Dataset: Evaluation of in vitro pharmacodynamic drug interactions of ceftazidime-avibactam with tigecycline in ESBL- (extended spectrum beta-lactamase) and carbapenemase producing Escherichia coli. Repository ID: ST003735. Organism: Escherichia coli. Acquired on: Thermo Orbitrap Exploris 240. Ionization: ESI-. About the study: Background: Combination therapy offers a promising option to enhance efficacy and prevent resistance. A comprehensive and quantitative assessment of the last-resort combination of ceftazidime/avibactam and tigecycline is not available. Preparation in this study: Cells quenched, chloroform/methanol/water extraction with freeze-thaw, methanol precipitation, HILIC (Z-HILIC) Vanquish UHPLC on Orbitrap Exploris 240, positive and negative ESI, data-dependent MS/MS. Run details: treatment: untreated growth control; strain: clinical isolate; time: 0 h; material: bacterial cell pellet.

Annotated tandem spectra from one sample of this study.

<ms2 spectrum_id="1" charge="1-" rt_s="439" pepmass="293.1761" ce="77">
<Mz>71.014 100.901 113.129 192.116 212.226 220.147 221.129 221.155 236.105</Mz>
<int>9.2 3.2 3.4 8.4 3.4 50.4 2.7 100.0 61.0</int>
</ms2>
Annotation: No annotation.

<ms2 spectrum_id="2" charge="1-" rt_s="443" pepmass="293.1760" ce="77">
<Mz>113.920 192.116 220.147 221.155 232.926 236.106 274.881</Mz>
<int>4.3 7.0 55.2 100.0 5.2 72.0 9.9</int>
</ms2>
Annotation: Formula only (level 4): ion C17H25O4-; adduct uncertain.
Annotated peaks: 236.106 C13H16O4-•; 221.155 C14H21O2-; 220.147 C14H20O2-•

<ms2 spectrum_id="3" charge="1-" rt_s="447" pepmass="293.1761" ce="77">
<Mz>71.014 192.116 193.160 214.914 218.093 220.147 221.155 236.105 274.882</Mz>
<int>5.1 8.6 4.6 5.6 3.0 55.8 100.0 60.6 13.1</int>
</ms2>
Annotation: Unknown.

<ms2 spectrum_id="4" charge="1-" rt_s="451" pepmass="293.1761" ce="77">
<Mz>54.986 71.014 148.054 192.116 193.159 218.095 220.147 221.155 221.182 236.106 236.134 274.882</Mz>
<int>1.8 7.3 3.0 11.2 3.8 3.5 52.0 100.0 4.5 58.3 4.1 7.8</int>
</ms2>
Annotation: Unassigned.

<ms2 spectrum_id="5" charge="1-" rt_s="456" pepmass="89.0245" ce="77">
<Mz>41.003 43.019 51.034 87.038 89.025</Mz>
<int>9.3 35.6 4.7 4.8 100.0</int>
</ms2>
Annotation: The ion is C3H5O3-.
Annotated peaks: 89.025 precursor; 43.019 C2H3O-; 41.003 C2HO-

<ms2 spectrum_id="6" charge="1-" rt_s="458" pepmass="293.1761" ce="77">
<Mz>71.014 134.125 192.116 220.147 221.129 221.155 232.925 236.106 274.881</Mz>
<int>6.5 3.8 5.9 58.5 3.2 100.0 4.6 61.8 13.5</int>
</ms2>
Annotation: Unassigned.

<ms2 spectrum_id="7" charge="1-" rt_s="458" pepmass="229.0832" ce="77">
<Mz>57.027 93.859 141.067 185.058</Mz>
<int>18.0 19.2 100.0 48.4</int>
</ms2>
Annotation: The ion is C9H13N2O5-.
Structure candidates for C9H14N2O5 [M-H]-, most likely first: CC(O)C(NC(=O)C1CCC(=O)N1)C(=O)O: 13%; CC=C(NC=O)C(=O)NC(C(=O)O)C(C)O (in silico): 10%; CC(O)C1NC(=O)C(CCC(=O)O)NC1=O (in silico): 5%; something else: 72%
Annotated peaks: 141.067 C6H9N2O2-

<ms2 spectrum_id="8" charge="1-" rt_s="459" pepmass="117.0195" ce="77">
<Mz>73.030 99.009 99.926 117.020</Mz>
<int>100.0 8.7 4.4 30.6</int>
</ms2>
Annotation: C4H5O4-; most likely C4H6O4 as [M-H]-. No structure assigned.
Structure candidates for C4H6O4 [M-H]-, most likely first: Succinic acid, O=C(O)CCC(=O)O: 37%; something else: 63%
Annotated peaks: 117.020 precursor; 99.009 C4H3O3-; 73.030 C3H5O2-
